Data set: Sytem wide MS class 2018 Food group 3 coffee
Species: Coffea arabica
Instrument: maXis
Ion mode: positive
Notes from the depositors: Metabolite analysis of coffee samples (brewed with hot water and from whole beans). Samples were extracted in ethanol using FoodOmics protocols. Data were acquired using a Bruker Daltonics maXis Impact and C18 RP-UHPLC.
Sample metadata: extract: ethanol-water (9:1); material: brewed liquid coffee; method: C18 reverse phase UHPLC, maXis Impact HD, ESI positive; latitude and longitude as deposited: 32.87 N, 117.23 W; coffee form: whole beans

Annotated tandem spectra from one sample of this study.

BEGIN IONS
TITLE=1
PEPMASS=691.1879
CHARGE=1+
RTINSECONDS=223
689.3290 3
689.2849 3
689.2377 3
688.2393 3
539.2586 3
511.1393 2
480.1494 2
476.2198 2
353.1808 4
342.1658 3
337.0907 4 C16H17O8+
325.1300 4
290.1006 2
240.0986 4
164.0415 11
163.0390 100
159.0929 10
156.0774 12
155.0916 3
145.0291 7 C9H5O2+
135.0449 7 C8H7O2+
117.0354 3
END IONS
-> C32H35O17+; most likely C32H34O17 as [M+H]+. No structure assigned.

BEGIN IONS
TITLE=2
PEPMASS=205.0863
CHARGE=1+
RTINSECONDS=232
205.0858 100 C12H13O3+ (precursor)
190.0615 16
187.0831 14
169.0649 5 C12H9O+
163.0751 35 C10H11O2+
162.0668 24 C10H10O2+•
161.0572 14
160.0753 4
159.0852 7
159.0569 6
147.0449 8 C9H7O2+
146.0668 7
145.0642 41 C10H9O+
144.0543 19
143.0493 7 C10H7O+
141.0685 15
132.0424 6
131.0862 5 C10H11+
123.0428 6
117.0695 21 C9H9+
116.0625 28 C9H8+•
115.0546 20 C9H7+
END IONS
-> Ion formula C12H13O3+; adduct and structure open.

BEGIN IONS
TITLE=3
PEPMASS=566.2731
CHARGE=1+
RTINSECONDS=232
566.2706 49 C28H36N7O6+ (precursor)
564.2628 30
564.1879 11
563.2430 12
563.2056 8
449.2408 9 C22H33N4O6+
403.2318 13
343.1571 6
342.1562 9 C17H20N5O3+
325.1329 12 C22H17N2O+
311.0914 10 C18H15O5+
289.1181 6 C15H17N2O4+
283.0616 13
255.0651 10 C15H11O4+
209.0827 7 C12H9N4+
197.1272 6
192.0710 5
163.0391 13
160.0970 8
159.0918 85 C10H11N2+
156.0779 100
110.0716 41 C5H8N3+
END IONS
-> C28H36N7O6+; most likely C28H35N7O6 as [M+H]+. No structure assigned. Likely class: Polypeptides.
Possible structures for C28H35N7O6 [M+H]+ (probability): CCC(C)C(NC(=O)C1CCC(=O)N1)C(=O)NC(Cc1c[nH]c2ccccc12)C(=O)NC(Cc1cnc[nH]1)C(=O)O (in silico) 0.16 | CC(C)CC(NC(=O)C1CCC(=O)N1)C(=O)NC(Cc1c[nH]c2ccccc12)C(=O)NC(Cc1cnc[nH]1)C(=O)O (in silico) 0.06 | other 0.78

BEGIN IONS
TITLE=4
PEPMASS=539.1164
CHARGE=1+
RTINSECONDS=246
539.1189 69 C25H24NaO12+ (precursor)
537.2325 10
537.1736 8
536.1838 9
378.0859 10
377.0839 64 C16H18NaO9+
359.0716 15
341.0611 6
298.1183 7
274.0966 6
273.0273 19
270.1042 6
255.0230 8
237.0066 6
215.0551 7 C9H11O6+
197.0455 8 C9H9O5+
185.0207 7 C9H6NaO3+
164.0398 9
163.0388 100
145.0287 10 C9H5O2+
135.0431 15
110.0696 7
END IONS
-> Isochlorogenic acid A, O=C(C=Cc1ccc(O)c(O)c1)OC1CC(O)(C(=O)O)CC(OC(=O)C=Cc2ccc(O)c(O)c2)C1O or a close isomer (C25H24O12, [M+Na]+).
Possible structures for C25H24O12 [M+Na]+ (probability): Isochlorogenic acid A, O=C(C=Cc1ccc(O)c(O)c1)OC1CC(O)(C(=O)O)CC(OC(=O)C=Cc2ccc(O)c(O)c2)C1O 0.27 | O=C(C=Cc1ccc(O)c(O)c1)OC1CC(OC(=O)C=Cc2ccc(O)c(O)c2)C(O)C(O)(C(=O)O)C1 0.12 | 1,4-Dicaffeoylquinic acid, O=C(C=Cc1ccc(O)c(O)c1)OC1C(O)CC(OC(=O)C=Cc2ccc(O)c(O)c2)(C(=O)O)CC1O 0.09 | O=C(C=Cc1ccc(O)c(O)c1)OC1CCC(OC(=O)C=Cc2ccc(O)c(O)c2)(C(=O)O)C(O)C1O 0.06 | O=C(C=Cc1ccc(O)c(O)c1)OC1CC(O)(C(=O)O)CC(O)C1OC(=O)C=Cc1cccc(O)c1O 0.05 | other 0.41

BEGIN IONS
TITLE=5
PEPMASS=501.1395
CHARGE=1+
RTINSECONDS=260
498.2306 3
421.1903 3
295.0995 3
280.0963 3
269.1288 3
203.0707 4
189.0570 4
164.0430 11
163.0392 62
148.0478 10
147.0442 100 C9H7O2+
145.0293 6 C9H5O2+
135.0439 4
119.0498 13 C8H7O+
END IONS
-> C25H25O11+; most likely C25H24O11 as [M+H]+. No structure assigned. Likely class: Organooxygen compounds.
Possible structures for C25H24O11 [M+H]+ (probability): O=C(C=Cc1ccc(O)c(O)c1)OC1CC(O)(C(=O)O)CC(O)C1OC(=O)C=Cc1ccc(O)cc1 0.06 | O=C(C=Cc1cccc(O)c1)OC1CC(O)(C(=O)O)CC(O)C1OC(=O)C=Cc1ccc(O)c(O)c1 0.06 | other 0.88

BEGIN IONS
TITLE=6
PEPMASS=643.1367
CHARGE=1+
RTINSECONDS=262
641.2860 7
641.2465 6
640.2473 11
640.1964 7
334.0687 24
333.0634 100
311.0829 11
177.0518 9
163.0387 20
159.0895 6 C8H12N2Na+
END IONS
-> Ion formula C24H28N8NaO8S2+; adduct and structure open. Likely class: Benzene and substituted derivatives.

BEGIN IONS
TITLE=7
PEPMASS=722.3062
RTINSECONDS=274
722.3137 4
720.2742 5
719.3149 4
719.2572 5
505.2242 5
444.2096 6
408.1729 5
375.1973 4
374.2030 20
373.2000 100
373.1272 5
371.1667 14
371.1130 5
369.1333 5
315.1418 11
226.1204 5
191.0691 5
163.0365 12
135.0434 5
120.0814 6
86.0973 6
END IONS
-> Unknown.

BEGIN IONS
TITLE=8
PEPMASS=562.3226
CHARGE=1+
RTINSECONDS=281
562.3220 100 C26H45N5NaO7+ (precursor)
560.2085 6
450.2484 15
449.2365 71 C20H34N4NaO6+
403.2313 6 C19H32N4NaO4+
337.1538 7
336.1557 26 C16H22N3O5+
318.1479 4
317.1595 7
290.1476 5 C13H21N3NaO3+
221.1254 4
195.0860 5
166.0911 6
163.0376 17
END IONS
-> C26H45N5NaO7+; most likely C26H45N5O7 as [M+Na]+. No structure assigned.

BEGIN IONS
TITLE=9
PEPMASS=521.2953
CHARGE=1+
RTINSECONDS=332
521.2941 100 C24H42N4NaO7+ (precursor)
410.2159 5
409.2139 21
408.2102 85 C18H31N3NaO6+
407.2174 4 C21H31N2O6+
390.2025 3
362.2037 15 C17H29N3NaO4+
338.2028 5
296.1262 8
295.1276 35 C12H20N2NaO5+
277.1138 3
249.1223 3
224.0867 3
END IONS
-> C24H42N4NaO7+; most likely C24H42N4O7 as [M+Na]+. No structure assigned. Likely class: Carboxylic acids and derivatives.

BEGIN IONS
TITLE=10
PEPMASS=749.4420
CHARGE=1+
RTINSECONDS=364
749.4415 100 C42H54FN10O2+ (precursor)
706.4269 1
705.4191 2
637.3615 6
636.3560 17
618.3458 1 C36H41FN9+
593.3411 1
592.3373 2
590.3561 2
538.3221 1
524.2791 1
523.2737 4
425.2365 1 C24H30FN4O2+
END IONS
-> Formula only (level 4): C42H53FN10O2, [M+H]+.

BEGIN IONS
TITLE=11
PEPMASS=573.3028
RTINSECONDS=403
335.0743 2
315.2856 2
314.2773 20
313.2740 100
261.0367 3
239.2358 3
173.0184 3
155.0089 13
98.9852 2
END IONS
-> Unassigned.

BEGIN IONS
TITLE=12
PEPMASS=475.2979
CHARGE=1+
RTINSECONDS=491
420.2425 3
419.2339 8 C24H36O4P+
365.1802 2
364.1736 21
363.1722 77 C20H28O4P+
308.1142 16
307.1092 96 C16H20O4P+
252.0512 15
251.0468 100 C12H12O4P+
175.0165 2
147.1163 4
END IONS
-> C28H44O4P+; most likely C28H43O4P as [M+H]+. No structure assigned. Likely class: Organic phosphoric acids and derivatives.
Possible structures for C28H43O4P [M+H]+ (probability): bis(2,4-ditert-butylphenyl) hydrogen phosphate, CC(C)(C)c1ccc(OP(=O)(O)Oc2ccc(C(C)(C)C)cc2C(C)(C)C)c(C(C)(C)C)c1 0.30 | bis(2,6-ditert-butylphenyl) hydrogen phosphate, CC(C)(C)c1cccc(C(C)(C)C)c1OP(=O)(O)Oc1c(C(C)(C)C)cccc1C(C)(C)C 0.07 | CC(C)(C)CC(C)(C)c1ccc(OP(=O)(O)Oc2ccc(C(C)(C)CC(C)(C)C)cc2)cc1 0.04 | bis(3,5-ditert-butylphenyl) hydrogen phosphate, CC(C)(C)c1cc(OP(=O)(O)Oc2cc(C(C)(C)C)cc(C(C)(C)C)c2)cc(C(C)(C)C)c1 0.03 | other 0.56

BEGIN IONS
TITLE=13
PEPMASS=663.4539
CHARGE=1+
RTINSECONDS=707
663.4499 12 C42H64O4P+ (precursor)
608.3911 14
607.3875 31
553.3383 7
552.3285 23
551.3297 59 C34H48O4P+
497.2865 6
496.2650 25
495.2662 100 C30H40O4P+
440.2002 12
439.1987 22
383.1416 6 C22H24O4P+
311.2957 5
195.9652 5
END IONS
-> Putatively Tris(2,4-di-tert-butylphenyl)phosphate (C42H63O4P, [M+H]+): CC(C)(C)c1ccc(OP(=O)(Oc2ccc(C(C)(C)C)cc2C(C)(C)C)Oc2ccc(C(C)(C)C)cc2C(C)(C)C)c(C(C)(C)C)c1. Belongs to Organic acids and derivatives / Organic phosphoric acids and derivatives.
